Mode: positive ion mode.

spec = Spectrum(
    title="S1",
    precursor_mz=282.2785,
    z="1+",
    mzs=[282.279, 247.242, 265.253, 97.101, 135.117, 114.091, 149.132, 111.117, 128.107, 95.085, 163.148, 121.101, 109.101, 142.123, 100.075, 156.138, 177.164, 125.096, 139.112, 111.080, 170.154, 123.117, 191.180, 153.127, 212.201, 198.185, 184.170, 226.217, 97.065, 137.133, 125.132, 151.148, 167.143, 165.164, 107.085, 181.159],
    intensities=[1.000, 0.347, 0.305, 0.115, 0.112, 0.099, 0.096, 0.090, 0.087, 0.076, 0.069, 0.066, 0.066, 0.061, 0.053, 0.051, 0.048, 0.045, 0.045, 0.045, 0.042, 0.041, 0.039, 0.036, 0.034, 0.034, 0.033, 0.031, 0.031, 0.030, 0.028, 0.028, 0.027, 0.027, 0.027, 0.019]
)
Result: [M+H]+ of FA 18:1 amide, C18H35NO; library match, given at the level the spectrum supports. The chain is known only by its carbons and double bonds. (fatty acid amide). Retention time: 816 s.
Assigned peaks: 282.279 = C18H36NO+ precursor | 265.253 = C18H33O+ | 247.242 = C18H31+ | 226.217 = C14H28NO+ | 212.201 = C13H26NO+ | 198.185 = C12H24NO+ | 184.170 = C11H22NO+ | 181.159 = C12H21O+ | 170.154 = C10H20NO+ | 167.143 = C11H19O+ | 165.164 = C12H21+ | 156.138 = C9H18NO+ | 153.127 = C10H17O+ | 151.148 = C11H19+ | 149.132 = C11H17+ | 142.123 = C8H16NO+ | 139.112 = C9H15O+ | 137.133 = C10H17+ | 135.117 = C10H15+ | 128.107 = C7H14NO+ | 125.132 = C9H17+ | 125.096 = C8H13O+ | 123.117 = C9H15+ | 121.101 = C9H13+ | 114.091 = C6H12NO+ | 111.117 = C8H15+ | 111.080 = C7H11O+ | 109.101 = C8H13+ | 107.085 = C8H11+ | 100.075 = C5H10NO+ | 97.101 = C7H13+ | 97.065 = C6H9O+ | 95.085 = C7H11+

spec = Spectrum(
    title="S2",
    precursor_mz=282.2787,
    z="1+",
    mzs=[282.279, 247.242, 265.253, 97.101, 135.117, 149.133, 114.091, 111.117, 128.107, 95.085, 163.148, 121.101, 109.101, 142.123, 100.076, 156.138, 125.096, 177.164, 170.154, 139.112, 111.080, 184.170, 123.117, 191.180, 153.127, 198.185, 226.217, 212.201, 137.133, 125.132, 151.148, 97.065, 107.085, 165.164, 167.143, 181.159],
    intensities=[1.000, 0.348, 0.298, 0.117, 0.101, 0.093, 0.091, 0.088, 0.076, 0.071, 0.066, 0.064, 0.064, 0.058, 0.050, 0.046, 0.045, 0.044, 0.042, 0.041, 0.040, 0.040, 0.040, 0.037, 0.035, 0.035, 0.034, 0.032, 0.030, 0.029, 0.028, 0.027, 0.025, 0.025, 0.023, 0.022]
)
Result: FA 18:1 amide, C18H35NO, [M+H]+ (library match). Double-bond position and branching are not determined. (fatty acid amide). Retention time: 784 s.
Assigned peaks: 282.279 = C18H36NO+ precursor | 265.253 = C18H33O+ | 247.242 = C18H31+ | 226.217 = C14H28NO+ | 212.201 = C13H26NO+ | 198.185 = C12H24NO+ | 184.170 = C11H22NO+ | 181.159 = C12H21O+ | 170.154 = C10H20NO+ | 167.143 = C11H19O+ | 165.164 = C12H21+ | 156.138 = C9H18NO+ | 153.127 = C10H17O+ | 151.148 = C11H19+ | 149.133 = C11H17+ | 142.123 = C8H16NO+ | 139.112 = C9H15O+ | 137.133 = C10H17+ | 135.117 = C10H15+ | 128.107 = C7H14NO+ | 125.132 = C9H17+ | 125.096 = C8H13O+ | 123.117 = C9H15+ | 121.101 = C9H13+ | 114.091 = C6H12NO+ | 111.117 = C8H15+ | 111.080 = C7H11O+ | 109.101 = C8H13+ | 107.085 = C8H11+ | 100.076 = C5H10NO+ | 97.101 = C7H13+ | 97.065 = C6H9O+ | 95.085 = C7H11+

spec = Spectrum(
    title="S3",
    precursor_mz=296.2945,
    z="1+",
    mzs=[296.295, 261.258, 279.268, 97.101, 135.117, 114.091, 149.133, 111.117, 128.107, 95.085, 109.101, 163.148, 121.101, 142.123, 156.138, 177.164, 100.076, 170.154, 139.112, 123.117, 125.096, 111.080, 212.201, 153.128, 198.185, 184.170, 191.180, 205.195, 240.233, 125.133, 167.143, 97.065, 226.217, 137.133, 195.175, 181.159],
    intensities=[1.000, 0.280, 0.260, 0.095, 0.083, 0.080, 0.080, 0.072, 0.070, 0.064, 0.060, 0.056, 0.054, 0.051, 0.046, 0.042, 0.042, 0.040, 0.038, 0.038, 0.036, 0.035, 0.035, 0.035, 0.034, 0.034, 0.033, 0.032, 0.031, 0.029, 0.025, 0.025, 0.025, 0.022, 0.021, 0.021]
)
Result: The ion is C19H38NO+. Confidence 1.00. Retention time: 618 s.
Assigned peaks: 296.295 = C19H38NO+ precursor | 279.268 = C19H35O+ | 261.258 = C19H33+ | 240.233 = C15H30NO+ | 226.217 = C14H28NO+ | 212.201 = C13H26NO+ | 198.185 = C12H24NO+ | 195.175 = C13H23O+ | 184.170 = C11H22NO+ | 181.159 = C12H21O+ | 170.154 = C10H20NO+ | 167.143 = C11H19O+ | 156.138 = C9H18NO+ | 153.128 = C10H17O+ | 149.133 = C11H17+ | 142.123 = C8H16NO+ | 139.112 = C9H15O+ | 137.133 = C10H17+ | 135.117 = C10H15+ | 128.107 = C7H14NO+ | 125.133 = C9H17+ | 125.096 = C8H13O+ | 123.117 = C9H15+ | 121.101 = C9H13+ | 114.091 = C6H12NO+ | 111.117 = C8H15+ | 111.080 = C7H11O+ | 109.101 = C8H13+ | 100.076 = C5H10NO+ | 97.101 = C7H13+ | 97.065 = C6H9O+ | 95.085 = C7H11+

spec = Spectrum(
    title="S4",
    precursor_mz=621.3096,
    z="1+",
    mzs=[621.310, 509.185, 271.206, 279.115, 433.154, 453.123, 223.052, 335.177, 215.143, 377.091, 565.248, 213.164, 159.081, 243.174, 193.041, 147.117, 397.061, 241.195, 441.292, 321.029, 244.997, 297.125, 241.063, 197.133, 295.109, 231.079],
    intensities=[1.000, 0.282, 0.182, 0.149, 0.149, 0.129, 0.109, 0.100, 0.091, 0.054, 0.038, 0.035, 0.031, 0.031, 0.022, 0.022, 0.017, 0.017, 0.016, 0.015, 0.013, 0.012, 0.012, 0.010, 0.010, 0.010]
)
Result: C33H51O7P2+; most likely C33H50O7P2 as [M+H]+. No structure assigned. Class: Benzene and substituted derivatives. Confidence 0.96. Retention time: 747 s.
Assigned peaks: 621.310 = C33H51O7P2+ precursor | 565.248 = C29H43O7P2+ | 509.185 = C25H35O7P2+ | 453.123 = C21H27O7P2+ | 433.154 = C19H31O7P2+ | 397.061 = C17H19O7P2+ | 377.091 = C15H23O7P2+ | 335.177 = C19H28O3P+ | 321.029 = C11H15O7P2+ | 297.125 = C15H22O4P+ | 279.115 = C15H20O3P+ | 271.206 = C19H27O+ | 244.997 = C5H11O7P2+ | 243.174 = C17H23O+ | 241.195 = C18H25+ | 241.063 = C11H14O4P+ | 223.052 = C11H12O3P+ | 215.143 = C15H19O+ | 213.164 = C16H21+ | 159.081 = C11H11O+ | 147.117 = C11H15+
Candidates for C33H50O7P2 [M+H]+, with the chance of each: CC(C)(C)c1ccc(OP2OCC3(CO2)COP(=O)(Oc2ccc(C(C)(C)C)cc2C(C)(C)C)OC3)c(C(C)(C)C)c1 (30%) | CC(C)(C)c1ccc(OP2(=O)OCC3(CO2)COP(=O)(c2ccc(C(C)(C)C)cc2C(C)(C)C)OC3)c(C(C)(C)C)c1 (in silico) (4%) | none of these (66%)

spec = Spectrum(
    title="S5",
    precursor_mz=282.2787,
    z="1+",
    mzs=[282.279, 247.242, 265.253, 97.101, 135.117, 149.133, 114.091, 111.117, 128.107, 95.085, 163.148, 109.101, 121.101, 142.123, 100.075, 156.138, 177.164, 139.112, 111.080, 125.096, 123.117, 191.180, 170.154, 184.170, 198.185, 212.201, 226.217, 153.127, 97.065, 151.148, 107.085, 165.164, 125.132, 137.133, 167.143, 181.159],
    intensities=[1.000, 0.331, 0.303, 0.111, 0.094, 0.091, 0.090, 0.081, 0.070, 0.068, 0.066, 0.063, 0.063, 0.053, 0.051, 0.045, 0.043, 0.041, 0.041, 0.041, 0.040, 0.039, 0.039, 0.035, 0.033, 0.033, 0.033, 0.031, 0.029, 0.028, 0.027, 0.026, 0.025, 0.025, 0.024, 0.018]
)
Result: [M+H]+ of FA 18:1 amide, C18H35NO; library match, given at the level the spectrum supports. The chain is known only by its carbons and double bonds. Class: fatty acid amide. Retention time: 794 s.
Assigned peaks: 282.279 = C18H36NO+ precursor | 265.253 = C18H33O+ | 247.242 = C18H31+ | 226.217 = C14H28NO+ | 212.201 = C13H26NO+ | 198.185 = C12H24NO+ | 184.170 = C11H22NO+ | 181.159 = C12H21O+ | 170.154 = C10H20NO+ | 167.143 = C11H19O+ | 165.164 = C12H21+ | 156.138 = C9H18NO+ | 153.127 = C10H17O+ | 151.148 = C11H19+ | 149.133 = C11H17+ | 142.123 = C8H16NO+ | 139.112 = C9H15O+ | 137.133 = C10H17+ | 135.117 = C10H15+ | 128.107 = C7H14NO+ | 125.132 = C9H17+ | 125.096 = C8H13O+ | 123.117 = C9H15+ | 121.101 = C9H13+ | 114.091 = C6H12NO+ | 111.117 = C8H15+ | 111.080 = C7H11O+ | 109.101 = C8H13+ | 107.085 = C8H11+ | 100.075 = C5H10NO+ | 97.101 = C7H13+ | 97.065 = C6H9O+ | 95.085 = C7H11+

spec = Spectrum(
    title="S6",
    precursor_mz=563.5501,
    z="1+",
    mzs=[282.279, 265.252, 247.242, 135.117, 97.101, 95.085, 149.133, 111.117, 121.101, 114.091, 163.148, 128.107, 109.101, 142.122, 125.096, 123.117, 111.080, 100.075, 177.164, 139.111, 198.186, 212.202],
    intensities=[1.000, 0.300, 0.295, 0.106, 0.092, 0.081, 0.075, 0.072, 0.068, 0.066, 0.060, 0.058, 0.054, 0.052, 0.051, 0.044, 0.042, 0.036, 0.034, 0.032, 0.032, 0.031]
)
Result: The ion is C36H71N2O2+. Class: Fatty Acyls. Confidence 1.00. Retention time: 591 s.
Assigned peaks: 282.279 = C18H36NO+ | 265.252 = C18H33O+ | 247.242 = C18H31+ | 163.148 = C12H19+ | 149.133 = C11H17+ | 142.122 = C8H16NO+ | 135.117 = C10H15+ | 128.107 = C7H14NO+ | 125.096 = C8H13O+ | 123.117 = C9H15+ | 121.101 = C9H13+ | 114.091 = C6H12NO+ | 111.117 = C8H15+ | 111.080 = C7H11O+ | 109.101 = C8H13+ | 97.101 = C7H13+ | 95.085 = C7H11+

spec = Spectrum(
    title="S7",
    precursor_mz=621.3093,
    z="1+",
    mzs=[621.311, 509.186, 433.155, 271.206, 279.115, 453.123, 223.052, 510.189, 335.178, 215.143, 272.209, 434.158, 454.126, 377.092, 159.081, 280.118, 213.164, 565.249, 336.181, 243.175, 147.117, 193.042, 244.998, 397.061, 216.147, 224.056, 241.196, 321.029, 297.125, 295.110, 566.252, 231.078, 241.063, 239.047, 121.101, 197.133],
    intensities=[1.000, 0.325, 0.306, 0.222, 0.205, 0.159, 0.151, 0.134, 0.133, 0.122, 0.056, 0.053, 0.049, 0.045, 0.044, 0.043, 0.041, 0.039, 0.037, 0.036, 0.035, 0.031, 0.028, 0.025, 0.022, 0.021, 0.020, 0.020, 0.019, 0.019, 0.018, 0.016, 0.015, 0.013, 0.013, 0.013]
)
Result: C33H51O7P2+; most likely C33H50O7P2 as [M+H]+. No structure assigned. Class: Benzene and substituted derivatives. Confidence 0.94. Retention time: 716 s.
Assigned peaks: 621.311 = C33H51O7P2+ precursor | 565.249 = C29H43O7P2+ | 509.186 = C25H35O7P2+ | 453.123 = C21H27O7P2+ | 433.155 = C19H31O7P2+ | 397.061 = C17H19O7P2+ | 377.092 = C15H23O7P2+ | 335.178 = C19H28O3P+ | 321.029 = C11H15O7P2+ | 297.125 = C15H22O4P+ | 295.110 = C15H20O4P+ | 279.115 = C15H20O3P+ | 271.206 = C19H27O+ | 244.998 = C5H11O7P2+ | 243.175 = C17H23O+ | 241.196 = C18H25+ | 241.063 = C11H14O4P+ | 239.047 = C11H12O4P+ | 231.078 = C10H16O4P+ | 223.052 = C11H12O3P+ | 215.143 = C15H19O+ | 213.164 = C16H21+ | 197.133 = C15H17+ | 159.081 = C11H11O+ | 147.117 = C11H15+ | 121.101 = C9H13+
Candidates for C33H50O7P2 [M+H]+, with the chance of each: CC(C)(C)c1ccc(OP2OCC3(CO2)COP(=O)(Oc2ccc(C(C)(C)C)cc2C(C)(C)C)OC3)c(C(C)(C)C)c1 (30%) | CC(C)(C)c1ccc(OP2(=O)OCC3(CO2)COP(=O)(c2ccc(C(C)(C)C)cc2C(C)(C)C)OC3)c(C(C)(C)C)c1 (in silico) (4%) | none of these (66%)

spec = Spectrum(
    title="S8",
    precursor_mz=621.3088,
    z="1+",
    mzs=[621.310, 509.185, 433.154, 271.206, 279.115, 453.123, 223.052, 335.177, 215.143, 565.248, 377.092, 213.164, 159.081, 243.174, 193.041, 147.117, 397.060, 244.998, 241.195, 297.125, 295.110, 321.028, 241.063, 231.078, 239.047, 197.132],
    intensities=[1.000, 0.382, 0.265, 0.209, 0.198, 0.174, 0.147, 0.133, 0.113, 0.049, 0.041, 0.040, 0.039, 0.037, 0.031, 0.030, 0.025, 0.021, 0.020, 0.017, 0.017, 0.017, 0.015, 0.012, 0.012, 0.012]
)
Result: C33H51O7P2+; most likely C33H50O7P2 as [M+H]+. No structure assigned. Class: Benzene and substituted derivatives. Confidence 0.96. Retention time: 725 s.
Assigned peaks: 621.310 = C33H51O7P2+ precursor | 565.248 = C29H43O7P2+ | 509.185 = C25H35O7P2+ | 453.123 = C21H27O7P2+ | 433.154 = C19H31O7P2+ | 397.060 = C17H19O7P2+ | 377.092 = C15H23O7P2+ | 335.177 = C19H28O3P+ | 321.028 = C11H15O7P2+ | 297.125 = C15H22O4P+ | 295.110 = C15H20O4P+ | 279.115 = C15H20O3P+ | 271.206 = C19H27O+ | 244.998 = C5H11O7P2+ | 243.174 = C17H23O+ | 241.195 = C18H25+ | 223.052 = C11H12O3P+ | 215.143 = C15H19O+ | 213.164 = C16H21+ | 159.081 = C11H11O+ | 147.117 = C11H15+
Candidates for C33H50O7P2 [M+H]+, with the chance of each: CC(C)(C)c1ccc(OP2OCC3(CO2)COP(=O)(Oc2ccc(C(C)(C)C)cc2C(C)(C)C)OC3)c(C(C)(C)C)c1 (30%) | CC(C)(C)c1ccc(OP2(=O)OCC3(CO2)COP(=O)(c2ccc(C(C)(C)C)cc2C(C)(C)C)OC3)c(C(C)(C)C)c1 (in silico) (4%) | none of these (66%)

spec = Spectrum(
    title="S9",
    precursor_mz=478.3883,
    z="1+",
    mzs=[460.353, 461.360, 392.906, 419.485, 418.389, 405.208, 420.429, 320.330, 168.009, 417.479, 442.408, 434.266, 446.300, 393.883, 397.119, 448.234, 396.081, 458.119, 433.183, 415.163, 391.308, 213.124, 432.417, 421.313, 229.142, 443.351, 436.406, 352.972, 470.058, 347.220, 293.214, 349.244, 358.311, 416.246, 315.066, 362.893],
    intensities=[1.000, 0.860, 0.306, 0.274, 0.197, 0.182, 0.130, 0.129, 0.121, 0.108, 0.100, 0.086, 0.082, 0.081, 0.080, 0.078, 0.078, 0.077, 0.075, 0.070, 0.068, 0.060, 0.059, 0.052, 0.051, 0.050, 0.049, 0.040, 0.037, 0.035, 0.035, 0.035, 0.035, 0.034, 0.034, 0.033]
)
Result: The ion is C29H52NO4+. Confidence 0.94. Retention time: 706 s.
Assigned peaks: 461.360 = C29H49O4+ | 460.353 = C29H48O4+• | 443.351 = C29H47O3+ | 320.330 = C22H42N+

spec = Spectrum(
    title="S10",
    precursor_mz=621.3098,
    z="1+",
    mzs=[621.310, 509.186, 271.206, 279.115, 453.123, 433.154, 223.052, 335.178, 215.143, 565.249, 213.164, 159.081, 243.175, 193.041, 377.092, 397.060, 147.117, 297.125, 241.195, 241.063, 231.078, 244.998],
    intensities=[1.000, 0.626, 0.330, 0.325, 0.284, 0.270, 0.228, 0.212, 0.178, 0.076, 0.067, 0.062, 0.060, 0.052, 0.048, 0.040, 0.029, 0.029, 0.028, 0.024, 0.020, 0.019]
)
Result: C33H51O7P2+; most likely C33H50O7P2 as [M+H]+. No structure assigned. Class: Benzene and substituted derivatives. Confidence 0.96. Retention time: 737 s.
Assigned peaks: 621.310 = C33H51O7P2+ precursor | 565.249 = C29H43O7P2+ | 509.186 = C25H35O7P2+ | 453.123 = C21H27O7P2+ | 433.154 = C19H31O7P2+ | 397.060 = C17H19O7P2+ | 377.092 = C15H23O7P2+ | 335.178 = C19H28O3P+ | 297.125 = C15H22O4P+ | 279.115 = C15H20O3P+ | 271.206 = C19H27O+ | 243.175 = C17H23O+ | 241.195 = C18H25+ | 223.052 = C11H12O3P+ | 215.143 = C15H19O+ | 213.164 = C16H21+ | 159.081 = C11H11O+ | 147.117 = C11H15+
Candidates for C33H50O7P2 [M+H]+, with the chance of each: CC(C)(C)c1ccc(OP2OCC3(CO2)COP(=O)(Oc2ccc(C(C)(C)C)cc2C(C)(C)C)OC3)c(C(C)(C)C)c1 (30%) | CC(C)(C)c1ccc(OP2(=O)OCC3(CO2)COP(=O)(c2ccc(C(C)(C)C)cc2C(C)(C)C)OC3)c(C(C)(C)C)c1 (in silico) (4%) | none of these (66%)

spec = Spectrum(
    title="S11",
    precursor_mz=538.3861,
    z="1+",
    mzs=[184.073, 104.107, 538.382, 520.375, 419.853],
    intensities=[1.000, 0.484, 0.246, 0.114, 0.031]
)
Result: Fragments are those of a lysophosphatidylcholine. Mass fits LPC 19:0, C27H56NO7P, as [M+H]+. The spectrum gives chain length, not branching or attachment site. Retention time: 602 s.
Assigned peaks: 538.382 = C27H57NO7P+ precursor | 520.375 = C27H55NO6P+ | 184.073 = C5H15NO4P+ | 104.107 = C5H14NO+

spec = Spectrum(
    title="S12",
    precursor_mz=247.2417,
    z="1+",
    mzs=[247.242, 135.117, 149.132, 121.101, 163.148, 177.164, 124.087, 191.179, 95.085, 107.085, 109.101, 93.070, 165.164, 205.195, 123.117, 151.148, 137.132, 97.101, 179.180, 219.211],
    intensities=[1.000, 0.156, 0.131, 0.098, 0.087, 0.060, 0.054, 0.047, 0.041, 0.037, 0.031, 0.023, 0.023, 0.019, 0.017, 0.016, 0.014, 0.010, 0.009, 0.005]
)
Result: The ion is C18H31+. Confidence 1.00. Retention time: 599 s.
Assigned peaks: 247.242 = C18H31+ precursor | 205.195 = C15H25+ | 191.179 = C14H23+ | 179.180 = C13H23+ | 177.164 = C13H21+ | 165.164 = C12H21+ | 163.148 = C12H19+ | 151.148 = C11H19+ | 149.132 = C11H17+ | 137.132 = C10H17+ | 135.117 = C10H15+ | 123.117 = C9H15+ | 121.101 = C9H13+ | 109.101 = C8H13+ | 107.085 = C8H11+ | 97.101 = C7H13+ | 95.085 = C7H11+ | 93.070 = C7H9+

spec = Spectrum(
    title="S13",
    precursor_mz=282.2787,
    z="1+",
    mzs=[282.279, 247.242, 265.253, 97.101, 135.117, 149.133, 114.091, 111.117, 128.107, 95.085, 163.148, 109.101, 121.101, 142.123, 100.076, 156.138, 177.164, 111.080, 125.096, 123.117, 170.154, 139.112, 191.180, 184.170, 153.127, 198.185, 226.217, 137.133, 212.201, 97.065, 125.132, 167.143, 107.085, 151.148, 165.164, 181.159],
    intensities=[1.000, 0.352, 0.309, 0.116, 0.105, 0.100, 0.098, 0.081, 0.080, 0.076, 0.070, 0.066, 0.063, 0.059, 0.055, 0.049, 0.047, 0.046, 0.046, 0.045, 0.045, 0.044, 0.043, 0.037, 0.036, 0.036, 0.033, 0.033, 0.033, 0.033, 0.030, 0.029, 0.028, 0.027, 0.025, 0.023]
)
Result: Lipid FA 18:1 amide (C18H35NO, [M+H]+), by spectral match. Double-bond position and branching are not determined. Compound class: fatty acid amide. Retention time: 826 s.
Assigned peaks: 282.279 = C18H36NO+ precursor | 265.253 = C18H33O+ | 247.242 = C18H31+ | 226.217 = C14H28NO+ | 212.201 = C13H26NO+ | 198.185 = C12H24NO+ | 184.170 = C11H22NO+ | 181.159 = C12H21O+ | 170.154 = C10H20NO+ | 167.143 = C11H19O+ | 165.164 = C12H21+ | 156.138 = C9H18NO+ | 153.127 = C10H17O+ | 151.148 = C11H19+ | 149.133 = C11H17+ | 142.123 = C8H16NO+ | 139.112 = C9H15O+ | 137.133 = C10H17+ | 135.117 = C10H15+ | 128.107 = C7H14NO+ | 125.132 = C9H17+ | 125.096 = C8H13O+ | 123.117 = C9H15+ | 121.101 = C9H13+ | 114.091 = C6H12NO+ | 111.117 = C8H15+ | 111.080 = C7H11O+ | 109.101 = C8H13+ | 107.085 = C8H11+ | 100.076 = C5H10NO+ | 97.101 = C7H13+ | 97.065 = C6H9O+ | 95.085 = C7H11+

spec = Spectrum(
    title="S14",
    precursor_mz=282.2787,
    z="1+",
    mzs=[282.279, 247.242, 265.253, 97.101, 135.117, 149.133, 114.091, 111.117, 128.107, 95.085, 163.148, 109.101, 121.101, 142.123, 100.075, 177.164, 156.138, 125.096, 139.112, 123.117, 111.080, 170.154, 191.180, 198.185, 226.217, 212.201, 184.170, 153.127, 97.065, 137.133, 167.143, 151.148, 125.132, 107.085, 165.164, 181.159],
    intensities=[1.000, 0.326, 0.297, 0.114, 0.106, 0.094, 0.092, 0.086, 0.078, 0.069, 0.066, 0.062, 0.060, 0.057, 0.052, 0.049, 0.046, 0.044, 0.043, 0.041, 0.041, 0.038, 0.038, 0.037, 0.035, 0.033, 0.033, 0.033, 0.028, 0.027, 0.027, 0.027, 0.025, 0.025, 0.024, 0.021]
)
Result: C18H35NO, seen as [M+H]+: FA 18:1 amide. Compound class: fatty acid amide. Retention time: 775 s.
Assigned peaks: 282.279 = C18H36NO+ precursor | 265.253 = C18H33O+ | 247.242 = C18H31+ | 226.217 = C14H28NO+ | 212.201 = C13H26NO+ | 198.185 = C12H24NO+ | 184.170 = C11H22NO+ | 181.159 = C12H21O+ | 170.154 = C10H20NO+ | 167.143 = C11H19O+ | 165.164 = C12H21+ | 156.138 = C9H18NO+ | 153.127 = C10H17O+ | 151.148 = C11H19+ | 149.133 = C11H17+ | 142.123 = C8H16NO+ | 139.112 = C9H15O+ | 137.133 = C10H17+ | 135.117 = C10H15+ | 128.107 = C7H14NO+ | 125.132 = C9H17+ | 125.096 = C8H13O+ | 123.117 = C9H15+ | 121.101 = C9H13+ | 114.091 = C6H12NO+ | 111.117 = C8H15+ | 111.080 = C7H11O+ | 109.101 = C8H13+ | 107.085 = C8H11+ | 100.075 = C5H10NO+ | 97.101 = C7H13+ | 97.065 = C6H9O+ | 95.085 = C7H11+

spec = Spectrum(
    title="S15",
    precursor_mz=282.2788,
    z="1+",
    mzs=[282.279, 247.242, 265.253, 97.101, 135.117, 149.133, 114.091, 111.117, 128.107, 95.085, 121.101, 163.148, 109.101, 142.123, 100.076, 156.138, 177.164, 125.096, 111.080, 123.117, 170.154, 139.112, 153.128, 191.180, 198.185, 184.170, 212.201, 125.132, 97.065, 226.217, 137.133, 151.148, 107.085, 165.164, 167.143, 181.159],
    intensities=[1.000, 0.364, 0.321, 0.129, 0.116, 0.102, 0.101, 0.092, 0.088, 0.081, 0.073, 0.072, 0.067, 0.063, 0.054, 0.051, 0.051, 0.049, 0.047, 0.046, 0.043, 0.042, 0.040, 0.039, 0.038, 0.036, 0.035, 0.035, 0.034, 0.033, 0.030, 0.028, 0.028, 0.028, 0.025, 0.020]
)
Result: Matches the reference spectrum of FA 18:1 amide: C18H35NO, ion [M+H]+. The chain is known only by its carbons and double bonds. Class: fatty acid amide. Retention time: 738 s.
Assigned peaks: 282.279 = C18H36NO+ precursor | 265.253 = C18H33O+ | 247.242 = C18H31+ | 226.217 = C14H28NO+ | 212.201 = C13H26NO+ | 198.185 = C12H24NO+ | 184.170 = C11H22NO+ | 181.159 = C12H21O+ | 170.154 = C10H20NO+ | 167.143 = C11H19O+ | 165.164 = C12H21+ | 156.138 = C9H18NO+ | 153.128 = C10H17O+ | 151.148 = C11H19+ | 149.133 = C11H17+ | 142.123 = C8H16NO+ | 139.112 = C9H15O+ | 137.133 = C10H17+ | 135.117 = C10H15+ | 128.107 = C7H14NO+ | 125.132 = C9H17+ | 125.096 = C8H13O+ | 123.117 = C9H15+ | 121.101 = C9H13+ | 114.091 = C6H12NO+ | 111.117 = C8H15+ | 111.080 = C7H11O+ | 109.101 = C8H13+ | 107.085 = C8H11+ | 100.076 = C5H10NO+ | 97.101 = C7H13+ | 97.065 = C6H9O+ | 95.085 = C7H11+

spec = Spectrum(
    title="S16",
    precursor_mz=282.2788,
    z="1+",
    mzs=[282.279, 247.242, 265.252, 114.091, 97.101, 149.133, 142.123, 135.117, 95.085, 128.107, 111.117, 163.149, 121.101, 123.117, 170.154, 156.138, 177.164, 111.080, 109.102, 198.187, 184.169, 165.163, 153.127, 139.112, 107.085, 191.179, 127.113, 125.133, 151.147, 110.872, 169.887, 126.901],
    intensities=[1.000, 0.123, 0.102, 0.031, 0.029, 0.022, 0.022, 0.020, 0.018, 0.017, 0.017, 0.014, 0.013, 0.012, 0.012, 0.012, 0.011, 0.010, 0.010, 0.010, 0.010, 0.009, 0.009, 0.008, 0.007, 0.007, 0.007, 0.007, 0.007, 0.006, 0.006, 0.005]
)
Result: C18H35NO, [M+H]+: FA 18:1 amide or an isomer (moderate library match). Compound class: fatty acid amide. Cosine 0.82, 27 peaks. Retention time: 675 s.
Assigned peaks: 282.279 = C18H36NO+ precursor | 265.252 = C18H33O+ | 247.242 = C18H31+ | 184.169 = C11H22NO+ | 170.154 = C10H20NO+ | 165.163 = C12H21+ | 156.138 = C9H18NO+ | 153.127 = C10H17O+ | 149.133 = C11H17+ | 142.123 = C8H16NO+ | 139.112 = C9H15O+ | 135.117 = C10H15+ | 128.107 = C7H14NO+ | 125.133 = C9H17+ | 123.117 = C9H15+ | 121.101 = C9H13+ | 114.091 = C6H12NO+ | 111.117 = C8H15+ | 111.080 = C7H11O+ | 109.102 = C8H13+ | 107.085 = C8H11+ | 97.101 = C7H13+ | 95.085 = C7H11+

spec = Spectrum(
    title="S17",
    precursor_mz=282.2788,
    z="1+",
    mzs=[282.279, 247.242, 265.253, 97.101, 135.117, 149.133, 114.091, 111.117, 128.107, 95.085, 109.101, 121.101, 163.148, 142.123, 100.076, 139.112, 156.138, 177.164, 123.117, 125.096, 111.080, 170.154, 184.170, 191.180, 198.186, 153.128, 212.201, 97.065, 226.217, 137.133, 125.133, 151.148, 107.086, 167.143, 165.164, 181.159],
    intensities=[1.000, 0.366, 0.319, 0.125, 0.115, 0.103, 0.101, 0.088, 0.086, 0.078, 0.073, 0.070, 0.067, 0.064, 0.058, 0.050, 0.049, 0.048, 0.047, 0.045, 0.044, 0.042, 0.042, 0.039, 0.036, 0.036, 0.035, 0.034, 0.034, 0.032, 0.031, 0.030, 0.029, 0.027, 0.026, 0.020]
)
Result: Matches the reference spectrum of FA 18:1 amide: C18H35NO, ion [M+H]+. (fatty acid amide). Retention time: 651 s.
Assigned peaks: 282.279 = C18H36NO+ precursor | 265.253 = C18H33O+ | 247.242 = C18H31+ | 226.217 = C14H28NO+ | 212.201 = C13H26NO+ | 198.186 = C12H24NO+ | 184.170 = C11H22NO+ | 181.159 = C12H21O+ | 170.154 = C10H20NO+ | 167.143 = C11H19O+ | 165.164 = C12H21+ | 156.138 = C9H18NO+ | 153.128 = C10H17O+ | 151.148 = C11H19+ | 149.133 = C11H17+ | 142.123 = C8H16NO+ | 139.112 = C9H15O+ | 137.133 = C10H17+ | 135.117 = C10H15+ | 128.107 = C7H14NO+ | 125.133 = C9H17+ | 125.096 = C8H13O+ | 123.117 = C9H15+ | 121.101 = C9H13+ | 114.091 = C6H12NO+ | 111.117 = C8H15+ | 111.080 = C7H11O+ | 109.101 = C8H13+ | 107.086 = C8H11+ | 100.076 = C5H10NO+ | 97.101 = C7H13+ | 97.065 = C6H9O+ | 95.085 = C7H11+

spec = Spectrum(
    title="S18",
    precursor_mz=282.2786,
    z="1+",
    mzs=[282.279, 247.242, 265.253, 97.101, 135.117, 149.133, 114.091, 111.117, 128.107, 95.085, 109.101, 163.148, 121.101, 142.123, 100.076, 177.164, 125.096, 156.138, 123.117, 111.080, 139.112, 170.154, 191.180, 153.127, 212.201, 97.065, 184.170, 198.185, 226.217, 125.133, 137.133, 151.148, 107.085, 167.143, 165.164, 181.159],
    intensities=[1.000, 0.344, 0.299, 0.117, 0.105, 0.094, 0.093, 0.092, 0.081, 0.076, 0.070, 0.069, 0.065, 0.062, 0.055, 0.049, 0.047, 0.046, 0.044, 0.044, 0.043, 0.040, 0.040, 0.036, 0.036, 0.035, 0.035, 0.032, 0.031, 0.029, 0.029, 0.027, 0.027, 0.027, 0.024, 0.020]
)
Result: FA 18:1 amide, C18H35NO, [M+H]+ (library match). Compound class: fatty acid amide. Retention time: 595 s.
Assigned peaks: 282.279 = C18H36NO+ precursor | 265.253 = C18H33O+ | 247.242 = C18H31+ | 226.217 = C14H28NO+ | 212.201 = C13H26NO+ | 198.185 = C12H24NO+ | 184.170 = C11H22NO+ | 181.159 = C12H21O+ | 170.154 = C10H20NO+ | 167.143 = C11H19O+ | 165.164 = C12H21+ | 156.138 = C9H18NO+ | 153.127 = C10H17O+ | 151.148 = C11H19+ | 149.133 = C11H17+ | 142.123 = C8H16NO+ | 139.112 = C9H15O+ | 137.133 = C10H17+ | 135.117 = C10H15+ | 128.107 = C7H14NO+ | 125.133 = C9H17+ | 125.096 = C8H13O+ | 123.117 = C9H15+ | 121.101 = C9H13+ | 114.091 = C6H12NO+ | 111.117 = C8H15+ | 111.080 = C7H11O+ | 109.101 = C8H13+ | 107.085 = C8H11+ | 100.076 = C5H10NO+ | 97.101 = C7H13+ | 97.065 = C6H9O+ | 95.085 = C7H11+

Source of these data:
Source: Homo sapiens
Study design: Plasma lipidomics of two patient cohorts sampled before and one hour after an intervention: exercise treadmill testing or a planned myocardial infarction. Each patient serves as their own control.
Method: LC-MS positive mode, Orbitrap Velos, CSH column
Extract: modified Folch chloroform/methanol
Material: plasma
Project: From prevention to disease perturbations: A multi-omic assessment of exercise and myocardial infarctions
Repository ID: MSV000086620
